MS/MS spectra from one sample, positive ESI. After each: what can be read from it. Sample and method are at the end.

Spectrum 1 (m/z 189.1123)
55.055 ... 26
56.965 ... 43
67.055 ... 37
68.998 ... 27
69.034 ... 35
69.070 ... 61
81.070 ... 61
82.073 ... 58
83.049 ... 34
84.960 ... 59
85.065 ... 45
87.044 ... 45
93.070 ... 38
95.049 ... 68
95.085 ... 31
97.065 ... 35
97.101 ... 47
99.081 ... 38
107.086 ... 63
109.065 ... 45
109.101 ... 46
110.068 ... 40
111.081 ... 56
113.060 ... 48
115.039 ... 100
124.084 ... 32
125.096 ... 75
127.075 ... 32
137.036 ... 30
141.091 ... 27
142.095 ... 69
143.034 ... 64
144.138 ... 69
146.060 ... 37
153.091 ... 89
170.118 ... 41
The ion is C9H17O4+. Retention time: 0.8 min.
Peak formulas, by exact mass: 55.055 C4H7+ (loss of C5H10O4); 67.055 C5H7+ (loss of C4H10O4); 68.998 C3HO2+ (loss of C6H16O2); 69.034 C4H5O+ (loss of C5H12O3); 69.070 C5H9+ (loss of C4H8O4); 81.070 C6H9+ (loss of C3H8O4); 83.049 C5H7O+ (loss of C4H10O3); 85.065 C5H9O+ (loss of C4H8O3); 87.044 C4H7O2+ (loss of C5H10O2); 93.070 C7H9+ (loss of C2H8O4); 95.049 C6H7O+ (loss of C3H10O3); 95.085 C7H11+ (loss of C2H6O4); 97.065 C6H9O+ (loss of C3H8O3); 97.101 C7H13+ (loss of C2H4O4); 99.081 C6H11O+ (loss of C3H6O3); 107.086 C8H11+ (loss of CH6O4); 109.065 C7H9O+ (loss of C2H8O3); 109.101 C8H13+ (loss of CH4O4); 111.081 C7H11O+ (loss of C2H6O3); 113.060 C6H9O2+ (loss of C3H8O2); 115.039 C5H7O3+ (loss of C4H10O); 127.075 C7H11O2+ (loss of C2H6O2); 141.091 C8H13O2+ (loss of CH4O2); 153.091 C9H13O2+ (loss of 2 H2O)

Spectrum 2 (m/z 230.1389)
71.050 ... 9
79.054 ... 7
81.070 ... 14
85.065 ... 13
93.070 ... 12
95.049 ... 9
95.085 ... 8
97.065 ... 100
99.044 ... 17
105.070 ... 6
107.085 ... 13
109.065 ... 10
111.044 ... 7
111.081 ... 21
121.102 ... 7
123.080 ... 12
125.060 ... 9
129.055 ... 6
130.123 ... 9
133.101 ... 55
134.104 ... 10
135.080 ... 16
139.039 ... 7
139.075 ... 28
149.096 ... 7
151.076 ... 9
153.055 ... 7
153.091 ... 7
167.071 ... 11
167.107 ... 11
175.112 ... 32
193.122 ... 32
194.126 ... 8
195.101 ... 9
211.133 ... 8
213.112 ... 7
Likely formula C11H16O4 ([M+NH4]+, ion C11H20NO4+). Retention time: 1.1 min.
Peak formulas, by exact mass: 71.050 C4H7O+ (loss of C7H13NO3); 79.054 C6H7+ (loss of C5H13NO4); 81.070 C6H9+ (loss of C5H11NO4); 85.065 C5H9O+ (loss of C6H11NO3); 93.070 C7H9+ (loss of C4H11NO4); 95.049 C6H7O+ (loss of C5H13NO3); 95.085 C7H11+ (loss of C4H9NO4); 97.065 C6H9O+ (loss of C5H11NO3); 99.044 C5H7O2+ (loss of C6H13NO2); 105.070 C8H9+ (loss of C3H11NO4); 107.085 C8H11+ (loss of C3H9NO4); 109.065 C7H9O+ (loss of C4H11NO3); 111.044 C6H7O2+ (loss of C5H13NO2); 111.081 C7H11O+ (loss of C4H9NO3); 121.102 C9H13+ (loss of C2H7NO4); 125.060 C7H9O2+ (loss of C4H11NO2); 129.055 C6H9O3+ (loss of C5H11NO); 133.101 C10H13+ (loss of CH7NO4); 135.080 C9H11O+ (loss of C2H9NO3); 139.075 C8H11O2+ (loss of C3H9NO2); 149.096 C10H13O+ (loss of CH7NO3); 151.076 C9H11O2+ (loss of C2H9NO2); 153.055 C8H9O3+ (loss of C3H11NO); 153.091 C9H13O2+ (loss of C2H7NO2); 167.071 C9H11O3+ (loss of C2H9NO); 167.107 C10H15O2+ (loss of CH5NO2); 195.101 C11H15O3+ (loss of H2O + NH3); 213.112 C11H17O4+ (loss of NH3)

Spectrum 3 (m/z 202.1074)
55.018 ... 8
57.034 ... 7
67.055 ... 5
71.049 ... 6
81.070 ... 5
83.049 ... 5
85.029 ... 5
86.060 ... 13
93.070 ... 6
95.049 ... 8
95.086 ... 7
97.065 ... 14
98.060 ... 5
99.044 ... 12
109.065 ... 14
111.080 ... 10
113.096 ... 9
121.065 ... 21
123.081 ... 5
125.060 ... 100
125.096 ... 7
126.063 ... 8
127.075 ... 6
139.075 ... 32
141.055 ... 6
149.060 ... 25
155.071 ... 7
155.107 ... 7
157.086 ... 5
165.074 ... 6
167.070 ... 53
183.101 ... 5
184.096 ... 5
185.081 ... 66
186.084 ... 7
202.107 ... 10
The ion is C9H16NO4+. Retention time: 0.9 min.
Peak formulas, by exact mass: 55.018 C3H3O+ (loss of C6H13NO3); 57.034 C3H5O+ (loss of C6H11NO3); 67.055 C5H7+ (loss of C4H9NO4); 71.049 C4H7O+ (loss of C5H9NO3); 81.070 C6H9+ (loss of C3H7NO4); 83.049 C5H7O+ (loss of C4H9NO3); 85.029 C4H5O2+ (loss of C5H11NO2); 93.070 C7H9+ (loss of C2H7NO4); 95.049 C6H7O+ (loss of C3H9NO3); 95.086 C7H11+ (loss of C2H5NO4); 97.065 C6H9O+ (loss of C3H7NO3); 99.044 C5H7O2+ (loss of C4H9NO2); 109.065 C7H9O+ (loss of C2H7NO3); 111.080 C7H11O+ (loss of C2H5NO3); 113.096 C7H13O+ (loss of C2H3NO3); 121.065 C8H9O+ (loss of CH7NO3); 125.060 C7H9O2+ (loss of C2H7NO2); 127.075 C7H11O2+ (loss of C2H5NO2); 139.075 C8H11O2+ (loss of CH5NO2); 141.055 C7H9O3+ (loss of C2H7NO); 149.060 C9H9O2+ (loss of 2 H2O + NH3); 155.071 C8H11O3+ (loss of CH5NO); 157.086 C8H13O3+ (loss of CH3NO); 167.070 C9H11O3+ (loss of H2O + NH3); 184.096 C9H14NO3+ (loss of H2O); 185.081 C9H13O4+ (loss of NH3); 202.107 precursor

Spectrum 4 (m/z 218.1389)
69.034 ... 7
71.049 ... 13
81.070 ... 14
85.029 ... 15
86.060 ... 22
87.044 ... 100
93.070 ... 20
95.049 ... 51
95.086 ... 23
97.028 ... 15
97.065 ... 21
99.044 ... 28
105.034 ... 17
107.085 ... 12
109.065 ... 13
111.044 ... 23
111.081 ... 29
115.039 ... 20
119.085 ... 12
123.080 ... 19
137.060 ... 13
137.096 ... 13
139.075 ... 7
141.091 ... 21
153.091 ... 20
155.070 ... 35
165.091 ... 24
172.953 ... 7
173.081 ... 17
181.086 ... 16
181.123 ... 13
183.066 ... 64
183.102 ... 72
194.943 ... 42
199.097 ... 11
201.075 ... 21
The ion is C10H20NO4+. Retention time: 1.2 min.
Peak formulas, by exact mass: 69.034 C4H5O+ (loss of C6H15NO3); 71.049 C4H7O+ (loss of C6H13NO3); 81.070 C6H9+ (loss of C4H11NO4); 85.029 C4H5O2+ (loss of C6H15NO2); 87.044 C4H7O2+ (loss of C6H13NO2); 93.070 C7H9+ (loss of C3H11NO4); 95.049 C6H7O+ (loss of C4H13NO3); 95.086 C7H11+ (loss of C3H9NO4); 97.028 C5H5O2+ (loss of C5H15NO2); 97.065 C6H9O+ (loss of C4H11NO3); 99.044 C5H7O2+ (loss of C5H13NO2); 105.034 C7H5O+ (loss of C3H15NO3); 107.085 C8H11+ (loss of C2H9NO4); 109.065 C7H9O+ (loss of C3H11NO3); 111.044 C6H7O2+ (loss of C4H13NO2); 111.081 C7H11O+ (loss of C3H9NO3); 115.039 C5H7O3+ (loss of C5H13NO); 119.085 C9H11+ (loss of CH9NO4); 137.060 C8H9O2+ (loss of C2H11NO2); 137.096 C9H13O+ (loss of CH7NO3); 139.075 C8H11O2+ (loss of C2H9NO2); 141.091 C8H13O2+ (loss of C2H7NO2); 153.091 C9H13O2+ (loss of CH7NO2); 155.070 C8H11O3+ (loss of C2H9NO); 165.091 C10H13O2+ (loss of 2 H2O + NH3); 173.081 C8H13O4+ (loss of C2H7N); 183.102 C10H15O3+ (loss of H2O + NH3)

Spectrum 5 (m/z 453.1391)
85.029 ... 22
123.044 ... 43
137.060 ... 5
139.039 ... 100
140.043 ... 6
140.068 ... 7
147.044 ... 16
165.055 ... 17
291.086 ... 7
Likely formula C21H24O11 ([M+H]+, ion C21H25O11+). Retention time: 1.3 min.
Peak formulas, by exact mass: 85.029 C4H5O2+; 123.044 C7H7O2+; 137.060 C8H9O2+; 139.039 C7H7O3+; 147.044 C9H7O2+; 165.055 C9H9O3+; 291.086 C15H15O6+ (loss of C6H10O5)
Candidates for C21H24O11 [M+H]+, with the chance of each: Catechin 7-O-glucopyranoside, OCC1OC(Oc2cc(O)c3c(c2)OC(c2ccc(O)c(O)c2)C(O)C3)C(O)C(O)C1O (0.50); Catechin-5-O-glucoside, OCC1OC(Oc2cc(O)cc3c2CC(O)C(c2ccc(O)c(O)c2)O3)C(O)C(O)C1O (0.17); Catechin 4'-O-glucopyranoside, OCC1OC(Oc2ccc(C3Oc4cc(O)cc(O)c4CC3O)cc2O)C(O)C(O)C1O (0.07); Catechin 3'-glucoside, OCC1OC(Oc2cc(C3Oc4cc(O)cc(O)c4CC3O)ccc2O)C(O)C(O)C1O (0.05); none of these (0.21)

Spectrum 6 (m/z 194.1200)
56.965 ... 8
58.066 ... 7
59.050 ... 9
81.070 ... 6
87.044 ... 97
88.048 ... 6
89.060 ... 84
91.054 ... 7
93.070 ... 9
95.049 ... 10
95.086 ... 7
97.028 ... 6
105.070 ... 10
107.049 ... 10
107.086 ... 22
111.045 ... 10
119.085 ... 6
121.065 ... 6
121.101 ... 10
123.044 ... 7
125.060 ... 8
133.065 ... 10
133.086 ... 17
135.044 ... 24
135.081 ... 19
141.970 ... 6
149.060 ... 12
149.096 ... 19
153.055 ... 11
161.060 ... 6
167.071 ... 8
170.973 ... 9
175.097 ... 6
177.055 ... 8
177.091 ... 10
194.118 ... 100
The ion is C11H16NO2+. Retention time: 0.8 min.
Peak formulas, by exact mass: 58.066 C3H8N+ (loss of C8H8O2); 59.050 C3H7O+ (loss of C8H9NO); 81.070 C6H9+ (loss of C5H7NO2); 87.044 C4H7O2+ (loss of C7H9N); 91.054 C7H7+ (loss of C4H9NO2); 93.070 C7H9+ (loss of C4H7NO2); 95.049 C6H7O+ (loss of C5H9NO); 95.086 C7H11+ (loss of C4H5NO2); 97.028 C5H5O2+ (loss of C6H11N); 105.070 C8H9+ (loss of C3H7NO2); 107.049 C7H7O+ (loss of C4H9NO); 107.086 C8H11+ (loss of C3H5NO2); 111.045 C6H7O2+ (loss of C5H9N); 119.085 C9H11+ (loss of C2H5NO2); 121.065 C8H9O+ (loss of C3H7NO); 121.101 C9H13+ (loss of C2H3NO2); 123.044 C7H7O2+ (loss of C4H9N); 125.060 C7H9O2+ (loss of C4H7N); 133.065 C9H9O+ (loss of C2H7NO); 135.044 C8H7O2+ (loss of C3H9N); 135.081 C9H11O+ (loss of C2H5NO); 149.060 C9H9O2+ (loss of C2H7N); 149.096 C10H13O+ (loss of CH3NO); 177.091 C11H13O2+ (loss of NH3); 194.118 precursor

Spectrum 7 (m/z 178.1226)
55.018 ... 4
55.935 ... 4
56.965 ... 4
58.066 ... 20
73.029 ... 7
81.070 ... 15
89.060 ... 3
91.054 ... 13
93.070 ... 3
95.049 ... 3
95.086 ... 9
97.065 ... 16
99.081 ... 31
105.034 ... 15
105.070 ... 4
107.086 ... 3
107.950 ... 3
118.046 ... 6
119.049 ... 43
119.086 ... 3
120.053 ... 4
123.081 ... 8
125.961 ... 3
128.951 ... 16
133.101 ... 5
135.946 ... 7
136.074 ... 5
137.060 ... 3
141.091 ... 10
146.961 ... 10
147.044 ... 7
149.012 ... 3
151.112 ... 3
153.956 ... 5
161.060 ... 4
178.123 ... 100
Likely formula C11H15NO ([M+H]+, ion C11H16NO+). Retention time: 1.1 min.
Peak formulas, by exact mass: 55.018 C3H3O+ (loss of C8H13N); 58.066 C3H8N+ (loss of C8H8O); 81.070 C6H9+ (loss of C5H7NO); 91.054 C7H7+ (loss of C4H9NO); 93.070 C7H9+ (loss of C4H7NO); 95.049 C6H7O+ (loss of C5H9N); 95.086 C7H11+ (loss of C4H5NO); 97.065 C6H9O+ (loss of C5H7N); 99.081 C6H11O+ (loss of C5H5N); 105.034 C7H5O+ (loss of C4H11N); 105.070 C8H9+ (loss of C3H7NO); 107.086 C8H11+ (loss of C3H5NO); 119.049 C8H7O+ (loss of C3H9N); 119.086 C9H11+ (loss of C2H5NO); 133.101 C10H13+ (loss of CH3NO); 151.112 C10H15O+ (loss of HCN); 178.123 precursor
Candidates, with the chance of each: Metaterol, CC(C)NCC(O)c1cccc(O)c1 as [M+H-H2O]+ (0.07); Deterenol, CC(C)NCC(O)c1ccc(O)cc1 as [M+H-H2O]+ (0.05); 3-methyl-5-(3-methylfuran-2-yl)pentanenitrile, Cc1ccoc1CCC(C)CC#N as [M+H]+ (0.03); none of these (0.85)

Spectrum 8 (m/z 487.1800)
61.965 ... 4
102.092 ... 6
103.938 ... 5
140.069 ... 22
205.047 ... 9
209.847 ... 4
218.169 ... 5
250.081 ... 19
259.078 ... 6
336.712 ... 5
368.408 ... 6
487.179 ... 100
Not annotated. Retention time: 1.1 min.

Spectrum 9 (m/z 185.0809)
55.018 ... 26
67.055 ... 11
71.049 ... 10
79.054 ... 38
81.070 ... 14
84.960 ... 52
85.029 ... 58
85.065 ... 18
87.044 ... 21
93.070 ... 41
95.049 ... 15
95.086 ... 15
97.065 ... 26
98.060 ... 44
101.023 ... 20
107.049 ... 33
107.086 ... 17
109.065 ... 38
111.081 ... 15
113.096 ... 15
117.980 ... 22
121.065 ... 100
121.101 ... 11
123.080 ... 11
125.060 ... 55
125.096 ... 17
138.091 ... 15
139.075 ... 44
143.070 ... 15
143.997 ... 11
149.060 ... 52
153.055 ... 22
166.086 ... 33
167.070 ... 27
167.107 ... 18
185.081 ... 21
The ion is C9H13O4+. Retention time: 0.8 min.
Peak formulas, by exact mass: 55.018 C3H3O+ (loss of C6H10O3); 67.055 C5H7+ (loss of C4H6O4); 71.049 C4H7O+ (loss of C5H6O3); 79.054 C6H7+ (loss of C3H6O4); 81.070 C6H9+ (loss of C3H4O4); 85.029 C4H5O2+ (loss of C5H8O2); 85.065 C5H9O+ (loss of C4H4O3); 87.044 C4H7O2+ (loss of C5H6O2); 93.070 C7H9+ (loss of C2H4O4); 95.049 C6H7O+ (loss of C3H6O3); 95.086 C7H11+ (loss of C2H2O4); 97.065 C6H9O+ (loss of C3H4O3); 101.023 C4H5O3+ (loss of C5H8O); 107.049 C7H7O+ (loss of C2H6O3); 107.086 C8H11+ (loss of CH2O4); 109.065 C7H9O+ (loss of C2H4O3); 111.081 C7H11O+ (loss of C2H2O3); 113.096 C7H13O+ (loss of C2O3); 121.065 C8H9O+ (loss of CH2O2 + H2O); 125.060 C7H9O2+ (loss of C2H4O2); 139.075 C8H11O2+ (loss of CH2O2); 143.070 C7H11O3+ (loss of C2H2O); 149.060 C9H9O2+ (loss of 2 H2O); 153.055 C8H9O3+ (loss of CH4O); 167.070 C9H11O3+ (loss of H2O); 185.081 precursor

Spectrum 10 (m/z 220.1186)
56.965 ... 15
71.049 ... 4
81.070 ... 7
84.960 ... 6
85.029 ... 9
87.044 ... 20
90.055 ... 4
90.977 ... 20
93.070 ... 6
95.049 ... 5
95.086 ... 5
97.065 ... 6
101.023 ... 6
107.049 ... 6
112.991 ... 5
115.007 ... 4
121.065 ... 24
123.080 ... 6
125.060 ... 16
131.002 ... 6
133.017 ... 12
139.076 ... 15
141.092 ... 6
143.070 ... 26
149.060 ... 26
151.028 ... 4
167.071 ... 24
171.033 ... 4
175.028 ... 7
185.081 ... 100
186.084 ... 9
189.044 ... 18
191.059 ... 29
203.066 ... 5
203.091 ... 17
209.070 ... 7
Likely formula C9H14O5 ([M+NH4]+, ion C9H18NO5+). Retention time: 0.7 min.
Peak formulas, by exact mass: 71.049 C4H7O+ (loss of C5H11NO4); 81.070 C6H9+ (loss of C3H9NO5); 85.029 C4H5O2+ (loss of C5H13NO3); 87.044 C4H7O2+ (loss of C5H11NO3); 93.070 C7H9+ (loss of C2H9NO5); 95.049 C6H7O+ (loss of C3H11NO4); 95.086 C7H11+ (loss of C2H7NO5); 97.065 C6H9O+ (loss of C3H9NO4); 101.023 C4H5O3+ (loss of C5H13NO2); 107.049 C7H7O+ (loss of C2H11NO4); 121.065 C8H9O+ (loss of CH9NO4); 125.060 C7H9O2+ (loss of C2H9NO3); 139.076 C8H11O2+ (loss of CH7NO3); 141.092 C8H13O2+ (loss of CH5NO3); 143.070 C7H11O3+ (loss of C2H7NO2); 149.060 C9H9O2+ (loss of H9NO3); 167.071 C9H11O3+ (loss of 2 H2O + NH3); 185.081 C9H13O4+ (loss of H2O + NH3); 203.091 C9H15O5+ (loss of NH3)
Candidates for C9H14O5 [M+NH4]+, with the chance of each: 3-hydroxy-4-(6-oxooxan-2-yl)butanoic acid, O=C(O)CC(O)CC1CCCC(=O)O1 (0.04); 4-oxononanedioic acid, O=C(O)CCCCC(=O)CCC(=O)O (0.04); O=C(O)CCC1CCC(CC(=O)O)O1 (in silico) (0.03); none of these (0.89)

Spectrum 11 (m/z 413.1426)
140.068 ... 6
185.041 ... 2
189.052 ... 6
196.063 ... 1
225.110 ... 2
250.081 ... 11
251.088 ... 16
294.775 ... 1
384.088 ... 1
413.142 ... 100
Likely formula C17H26O10 ([M+Na]+, ion C17H26NaO10+). Retention time: 0.8 min.
Peak formulas, by exact mass: 185.041 C6H10NaO5+; 189.052 C9H10NaO3+; 225.110 C10H18NaO4+ (loss of C7H8O6); 250.081 C11H15NaO5+•; 251.088 C11H16NaO5+ (loss of C6H10O5); 413.142 precursor
Candidates for C17H26O10 [M+Na]+, with the chance of each: COc1cc(CC(O)CO)cc(OC)c1OC1OC(CO)C(O)C(O)C1O (0.48); none of these (0.52)

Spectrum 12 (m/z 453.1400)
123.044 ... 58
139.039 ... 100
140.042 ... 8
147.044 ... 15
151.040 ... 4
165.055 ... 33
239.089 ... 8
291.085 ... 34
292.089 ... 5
Likely formula C21H24O11 ([M+H]+, ion C21H25O11+). Retention time: 0.8 min.
Peak formulas, by exact mass: 123.044 C7H7O2+; 139.039 C7H7O3+; 147.044 C9H7O2+; 151.040 C8H7O3+; 165.055 C9H9O3+; 291.085 C15H15O6+ (loss of C6H10O5)
Candidates for C21H24O11 [M+H]+, with the chance of each: Catechin 7-O-glucopyranoside, OCC1OC(Oc2cc(O)c3c(c2)OC(c2ccc(O)c(O)c2)C(O)C3)C(O)C(O)C1O (0.50); Catechin-5-O-glucoside, OCC1OC(Oc2cc(O)cc3c2CC(O)C(c2ccc(O)c(O)c2)O3)C(O)C(O)C1O (0.17); Catechin 4'-O-glucopyranoside, OCC1OC(Oc2ccc(C3Oc4cc(O)cc(O)c4CC3O)cc2O)C(O)C(O)C1O (0.07); Catechin 3'-glucoside, OCC1OC(Oc2cc(C3Oc4cc(O)cc(O)c4CC3O)ccc2O)C(O)C(O)C1O (0.05); none of these (0.21)

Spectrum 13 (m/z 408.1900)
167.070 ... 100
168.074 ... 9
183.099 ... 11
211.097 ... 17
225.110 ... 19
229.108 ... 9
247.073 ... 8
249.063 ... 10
No annotation. Retention time: 1.0 min.

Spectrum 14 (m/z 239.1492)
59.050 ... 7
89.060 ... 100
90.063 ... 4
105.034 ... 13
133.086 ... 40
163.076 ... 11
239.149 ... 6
The ion is C10H23O6+. May be an in-source fragment. Retention time: 1.0 min.
Peak formulas, by exact mass: 59.050 C3H7O+ (loss of C7H16O5); 89.060 C4H9O2+ (loss of C6H14O4); 105.034 C7H5O+ (loss of C3H18O5); 133.086 C6H13O3+ (loss of C4H10O3); 239.149 precursor

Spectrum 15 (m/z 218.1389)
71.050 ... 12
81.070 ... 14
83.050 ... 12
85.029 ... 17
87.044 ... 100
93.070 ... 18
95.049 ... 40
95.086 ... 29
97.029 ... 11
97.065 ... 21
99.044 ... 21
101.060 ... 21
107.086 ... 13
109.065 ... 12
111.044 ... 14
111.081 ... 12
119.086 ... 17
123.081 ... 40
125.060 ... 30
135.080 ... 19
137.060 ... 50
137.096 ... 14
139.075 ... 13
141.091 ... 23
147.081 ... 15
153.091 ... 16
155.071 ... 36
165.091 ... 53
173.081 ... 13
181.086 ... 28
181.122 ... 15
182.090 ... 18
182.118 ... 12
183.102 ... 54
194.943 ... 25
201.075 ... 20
Likely formula C10H16O4 ([M+NH4]+, ion C10H20NO4+). Retention time: 1.3 min.
Peak formulas, by exact mass: 71.050 C4H7O+ (loss of C6H13NO3); 81.070 C6H9+ (loss of C4H11NO4); 83.050 C5H7O+ (loss of C5H13NO3); 85.029 C4H5O2+ (loss of C6H15NO2); 87.044 C4H7O2+ (loss of C6H13NO2); 93.070 C7H9+ (loss of C3H11NO4); 95.049 C6H7O+ (loss of C4H13NO3); 95.086 C7H11+ (loss of C3H9NO4); 97.029 C5H5O2+ (loss of C5H15NO2); 97.065 C6H9O+ (loss of C4H11NO3); 99.044 C5H7O2+ (loss of C5H13NO2); 101.060 C5H9O2+ (loss of C5H11NO2); 107.086 C8H11+ (loss of C2H9NO4); 109.065 C7H9O+ (loss of C3H11NO3); 111.044 C6H7O2+ (loss of C4H13NO2); 111.081 C7H11O+ (loss of C3H9NO3); 119.086 C9H11+ (loss of CH9NO4); 125.060 C7H9O2+ (loss of C3H11NO2); 135.080 C9H11O+ (loss of CH9NO3); 137.060 C8H9O2+ (loss of C2H11NO2); 137.096 C9H13O+ (loss of CH7NO3); 139.075 C8H11O2+ (loss of C2H9NO2); 141.091 C8H13O2+ (loss of C2H7NO2); 147.081 C10H11O+ (loss of H9NO3); 153.091 C9H13O2+ (loss of CH7NO2); 155.071 C8H11O3+ (loss of C2H9NO); 165.091 C10H13O2+ (loss of 2 H2O + NH3); 173.081 C8H13O4+ (loss of C2H7N); 182.118 C10H16NO2+ (loss of 2 H2O); 183.102 C10H15O3+ (loss of H2O + NH3)

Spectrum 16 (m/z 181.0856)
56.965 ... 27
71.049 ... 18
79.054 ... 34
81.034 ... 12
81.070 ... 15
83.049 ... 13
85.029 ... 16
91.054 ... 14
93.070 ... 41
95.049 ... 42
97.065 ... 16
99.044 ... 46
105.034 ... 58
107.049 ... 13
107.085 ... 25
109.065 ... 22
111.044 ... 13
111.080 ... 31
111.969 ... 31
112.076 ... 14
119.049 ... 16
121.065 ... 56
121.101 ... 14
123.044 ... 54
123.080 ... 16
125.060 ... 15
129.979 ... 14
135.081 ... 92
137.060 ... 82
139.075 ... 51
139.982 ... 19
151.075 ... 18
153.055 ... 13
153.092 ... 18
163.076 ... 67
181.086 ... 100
The ion is C10H13O3+. Retention time: 0.7 min.
Peak formulas, by exact mass: 71.049 C4H7O+ (loss of C6H6O2); 79.054 C6H7+ (loss of C4H6O3); 81.034 C5H5O+ (loss of C5H8O2); 81.070 C6H9+ (loss of C4H4O3); 83.049 C5H7O+ (loss of C5H6O2); 85.029 C4H5O2+ (loss of C6H8O); 91.054 C7H7+ (loss of C3H6O3); 93.070 C7H9+ (loss of C3H4O3); 95.049 C6H7O+ (loss of C4H6O2); 97.065 C6H9O+ (loss of C4H4O2); 99.044 C5H7O2+ (loss of C5H6O); 105.034 C7H5O+ (loss of C3H8O2); 107.049 C7H7O+ (loss of C3H6O2); 107.085 C8H11+ (loss of C2H2O3); 109.065 C7H9O+ (loss of C3H4O2); 111.044 C6H7O2+ (loss of C4H6O); 111.080 C7H11O+ (loss of C3H2O2); 119.049 C8H7O+ (loss of C2H6O2); 121.065 C8H9O+ (loss of C2H4O2); 123.044 C7H7O2+ (loss of C3H6O); 125.060 C7H9O2+ (loss of C3H4O); 135.081 C9H11O+ (loss of CH2O2); 137.060 C8H9O2+ (loss of C2H4O); 139.075 C8H11O2+ (loss of C2H2O); 151.075 C9H11O2+ (loss of CH2O); 153.055 C8H9O3+ (loss of C2H4); 153.092 C9H13O2+ (loss of CO); 163.076 C10H11O2+ (loss of H2O); 181.086 precursor

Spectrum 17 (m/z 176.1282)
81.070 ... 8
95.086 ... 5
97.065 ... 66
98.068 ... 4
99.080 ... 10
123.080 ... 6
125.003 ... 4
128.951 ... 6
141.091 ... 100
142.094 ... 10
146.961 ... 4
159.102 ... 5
Likely formula C8H14O3 ([M+NH4]+, ion C8H18NO3+). Retention time: 1.2 min.
Peak formulas, by exact mass: 81.070 C6H9+ (loss of C2H9NO3); 95.086 C7H11+ (loss of CH7NO3); 97.065 C6H9O+ (loss of C2H9NO2); 99.080 C6H11O+ (loss of C2H7NO2); 141.091 C8H13O2+ (loss of H2O + NH3); 159.102 C8H15O3+ (loss of NH3)
Candidates for C8H14O3 [M+NH4]+, with the chance of each: 5-ethyl-5-[(1R)-1-hydroxyethyl]oxolan-2-one, CCC1(C(C)O)CCC(=O)O1 (0.05); 4-ethyl-5-oxohexanoic acid, CCC(CCC(=O)O)C(C)=O (0.05); 6-(1-hydroxyethyl)-5-methyloxan-2-one, CC(O)C1OC(=O)CCC1C (0.04); none of these (0.86)

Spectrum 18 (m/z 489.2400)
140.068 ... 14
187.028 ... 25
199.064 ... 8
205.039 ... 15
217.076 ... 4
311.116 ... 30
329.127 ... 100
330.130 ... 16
Not annotated. Retention time: 1.0 min.

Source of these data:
Species: Homo sapiens
Instrument: Q Exactive
Material: arm skin swab
Extract: ethanol-water (9:1)
Method: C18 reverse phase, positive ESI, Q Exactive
Time: day 6
Tags: SEED, untargeted metabolomics, fecal
